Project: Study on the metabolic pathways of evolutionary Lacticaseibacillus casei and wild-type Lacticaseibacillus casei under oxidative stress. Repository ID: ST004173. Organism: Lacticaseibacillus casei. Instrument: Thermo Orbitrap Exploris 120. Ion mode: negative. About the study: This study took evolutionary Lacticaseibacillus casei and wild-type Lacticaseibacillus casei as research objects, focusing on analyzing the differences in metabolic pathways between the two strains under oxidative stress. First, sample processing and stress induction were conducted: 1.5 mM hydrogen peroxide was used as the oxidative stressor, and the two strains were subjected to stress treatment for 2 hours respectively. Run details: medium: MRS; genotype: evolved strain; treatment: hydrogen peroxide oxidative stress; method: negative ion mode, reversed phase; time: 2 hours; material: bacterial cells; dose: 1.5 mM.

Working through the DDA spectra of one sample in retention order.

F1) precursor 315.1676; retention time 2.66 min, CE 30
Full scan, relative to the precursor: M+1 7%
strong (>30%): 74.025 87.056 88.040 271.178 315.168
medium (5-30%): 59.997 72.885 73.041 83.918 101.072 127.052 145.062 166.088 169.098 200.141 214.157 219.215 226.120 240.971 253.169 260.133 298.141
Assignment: C13H23N4O5-; most likely C13H24N4O5 as [M-H]-. No structure assigned. Likely class: Polypeptides.
Peaks:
  315.168: C13H23N4O5- (precursor)
  298.141: C13H20N3O5- loss of NH3
  271.178: C12H23N4O3- loss of CO2
  226.120: C10H16N3O3- loss of C3H7NO2
  214.157: C10H20N3O2-
  200.141: C9H18N3O2-
  169.098: C8H13N2O2-
  166.088: C9H12NO2-
  145.062: C5H9N2O3-
  127.052: C5H7N2O2-
  101.072: C4H9N2O-
  88.040: C3H6NO2-
  87.056: C3H7N2O-
  74.025: C2H4NO2-
  73.041: C2H5N2O-

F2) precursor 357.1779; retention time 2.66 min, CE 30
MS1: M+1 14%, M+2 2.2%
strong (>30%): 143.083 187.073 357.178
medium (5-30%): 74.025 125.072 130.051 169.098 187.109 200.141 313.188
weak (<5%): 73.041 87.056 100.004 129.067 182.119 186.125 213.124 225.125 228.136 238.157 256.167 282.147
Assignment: Ion formula C15H25N4O6-; adduct and structure open. Likely class: Carboxylic acids and derivatives.
Peaks:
  357.178: C15H25N4O6- (precursor)
  313.188: C14H25N4O4- loss of CO2
  282.147: C13H20N3O4- loss of C2H5NO2
  256.167: C12H22N3O3-
  200.141: C9H18N3O2-
  187.109: C8H15N2O3-
  187.073: C7H11N2O4-
  169.098: C8H13N2O2-
  143.083: C6H11N2O2-
  130.051: C5H8NO3-
  125.072: C6H9N2O-
  74.025: C2H4NO2-

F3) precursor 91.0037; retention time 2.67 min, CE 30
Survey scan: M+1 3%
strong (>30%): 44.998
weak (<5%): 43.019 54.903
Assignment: Ion formula C2H3O4-; adduct and structure open.
Peaks:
  44.998: CHO2- loss of CH2O2

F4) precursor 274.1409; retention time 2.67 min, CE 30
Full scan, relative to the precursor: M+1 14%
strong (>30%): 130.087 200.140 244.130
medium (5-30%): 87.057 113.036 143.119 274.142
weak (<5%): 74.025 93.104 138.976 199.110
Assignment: C11H20N3O5-; most likely C11H21N3O5 as [M-H]-. No structure assigned. Likely class: Carboxylic acids and derivatives.
Peaks:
  274.142: C11H20N3O5- (precursor)
  244.130: C10H18N3O4- loss of CH2O
  200.140: C9H18N3O2- loss of C2H2O3
  143.119: C7H15N2O-
  130.087: C6H12NO2-
  113.036: C4H5N2O2-
  87.057: C3H7N2O-
  74.025: C2H4NO2-
Chance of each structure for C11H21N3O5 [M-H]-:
  Ser-Gly-Ile, CCC(C)C(NC(=O)CNC(=O)C(N)CO)C(=O)O, p=8%
  Ser-Gly-Leu, CC(C)CC(NC(=O)CNC(=O)C(N)CO)C(=O)O, p=5%
  none of these, p=87%

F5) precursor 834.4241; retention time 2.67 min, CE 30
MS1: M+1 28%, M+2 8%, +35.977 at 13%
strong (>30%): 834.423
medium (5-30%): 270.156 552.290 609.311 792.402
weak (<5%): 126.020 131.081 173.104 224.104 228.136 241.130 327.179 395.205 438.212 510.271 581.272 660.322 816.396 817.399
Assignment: C35H56N13O11-; most likely C35H57N13O11 as [M-H]-. No structure assigned. Likely class: Polypeptides.
Peaks:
  834.423: C35H56N13O11- (precursor)
  792.402: C34H54N11O11- loss of CH2N2
  660.322: C28H42N11O8-
  609.311: C25H41N10O8-
  581.272: C29H37N6O7-
  228.136: C10H18N3O3-
  224.104: C10H14N3O3-
  173.104: C6H13N4O2-
  126.020: C5H4NO3-

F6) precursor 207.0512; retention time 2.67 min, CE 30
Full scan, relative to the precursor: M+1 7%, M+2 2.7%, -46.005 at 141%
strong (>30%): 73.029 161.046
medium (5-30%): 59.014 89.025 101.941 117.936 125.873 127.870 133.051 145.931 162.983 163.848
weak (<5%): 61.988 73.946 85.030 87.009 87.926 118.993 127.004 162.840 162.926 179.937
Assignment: Ion formula C7H11O7-; adduct and structure open.
Peaks:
  161.046: C6H9O5- loss of CH2O2
  133.051: C5H9O4- loss of C2H2O3
  89.025: C3H5O3-
  73.029: C3H5O2-
  59.014: C2H3O2-

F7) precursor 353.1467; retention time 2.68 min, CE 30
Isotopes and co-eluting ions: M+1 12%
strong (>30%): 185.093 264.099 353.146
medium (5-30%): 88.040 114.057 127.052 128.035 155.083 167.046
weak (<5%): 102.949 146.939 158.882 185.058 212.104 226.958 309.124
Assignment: Ion formula C15H21N4O6-; adduct and structure open.
Peaks:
  353.146: C15H21N4O6- (precursor)
  264.099: C12H14N3O4- loss of C3H7NO2
  185.093: C8H13N2O3-
  167.046: C7H7N2O3-
  155.083: C7H11N2O2-
  128.035: C5H6NO3-
  127.052: C5H7N2O2-
  114.057: C5H8NO2-
  88.040: C3H6NO2-

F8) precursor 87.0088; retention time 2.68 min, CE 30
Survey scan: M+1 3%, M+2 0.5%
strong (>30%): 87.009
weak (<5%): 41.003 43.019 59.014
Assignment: Ion formula C3H3O3-; adduct and structure open.
Peaks:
  87.009: C3H3O3- (precursor)
  59.014: C2H3O2- loss of CO
  43.019: C2H3O- loss of CO2
  41.003: C2HO- loss of CH2O2

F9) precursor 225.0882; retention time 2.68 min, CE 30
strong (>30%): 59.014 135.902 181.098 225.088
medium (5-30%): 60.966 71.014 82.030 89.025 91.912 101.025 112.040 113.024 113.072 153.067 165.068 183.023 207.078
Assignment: Ion formula C10H13N2O4-; adduct and structure open. Likely class: Carboxylic acids and derivatives.
Peaks:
  225.088: C10H13N2O4- (precursor)
  207.078: C10H11N2O3- loss of H2O
  181.098: C9H13N2O2- loss of CO2
  165.068: C8H9N2O2- loss of C2H4O2
  153.067: C7H9N2O2- loss of C3H4O2
  113.072: C5H9N2O-
  113.024: C5H5O3-
  112.040: C5H6NO2-
  101.025: C4H5O3-
  89.025: C3H5O3-
  82.030: C4H4NO-
  71.014: C3H3O2-
  59.014: C2H3O2-

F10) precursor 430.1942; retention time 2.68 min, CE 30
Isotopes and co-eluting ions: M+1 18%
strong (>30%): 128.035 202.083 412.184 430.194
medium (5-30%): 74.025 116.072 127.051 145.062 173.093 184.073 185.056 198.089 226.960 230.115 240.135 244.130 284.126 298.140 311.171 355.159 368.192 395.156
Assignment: C17H28N5O8-; most likely C17H29N5O8 as [M-H]-. No structure assigned.
Peaks:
  430.194: C17H28N5O8- (precursor)
  412.184: C17H26N5O7- loss of H2O
  395.156: C17H23N4O7- loss of H2O + NH3
  284.126: C12H18N3O5-
  244.130: C10H18N3O4-
  240.135: C11H18N3O3-
  230.115: C9H16N3O4-
  202.083: C7H12N3O4-
  198.089: C8H12N3O3-
  185.056: C7H9N2O4-
  184.073: C7H10N3O3-
  173.093: C7H13N2O3-
  145.062: C5H9N2O3-
  128.035: C5H6NO3-
  127.051: C5H7N2O2-
  116.072: C5H10NO2-
  74.025: C2H4NO2-

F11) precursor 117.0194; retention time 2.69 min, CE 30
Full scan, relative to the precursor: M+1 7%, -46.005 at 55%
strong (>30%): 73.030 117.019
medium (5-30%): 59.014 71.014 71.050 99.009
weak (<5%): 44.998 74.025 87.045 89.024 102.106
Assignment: Ion formula C4H5O4-; adduct and structure open.
Peaks:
  117.019: C4H5O4- (precursor)
  99.009: C4H3O3- loss of H2O
  73.030: C3H5O2- loss of CO2
  71.014: C3H3O2- loss of CH2O2
  59.014: C2H3O2- loss of C2H2O2

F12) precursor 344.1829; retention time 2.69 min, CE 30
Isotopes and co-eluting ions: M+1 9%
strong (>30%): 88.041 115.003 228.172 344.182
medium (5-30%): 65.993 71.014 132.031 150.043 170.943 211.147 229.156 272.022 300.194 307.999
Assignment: C15H26N3O6-; most likely C15H27N3O6 as [M-H]-. No structure assigned.
Peaks:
  344.182: C15H26N3O6- (precursor)
  229.156: C11H21N2O3-
  228.172: C11H22N3O2-
  132.031: C4H6NO4-
  115.003: C4H3O4-
  88.041: C3H6NO2-
  71.014: C3H3O2-
Chance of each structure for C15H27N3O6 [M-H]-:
  Ile-Val-Asp, CCC(C)C(N)C(=O)NC(C(=O)NC(CC(=O)O)C(=O)O)C(C)C, p=6%
  Leu-Val-Asp, CC(C)CC(N)C(=O)NC(C(=O)NC(CC(=O)O)C(=O)O)C(C)C, p=4%
  Val-Ile-Asp, CCC(C)C(NC(=O)C(N)C(C)C)C(=O)NC(CC(=O)O)C(=O)O, p=3%
  none of these, p=87%
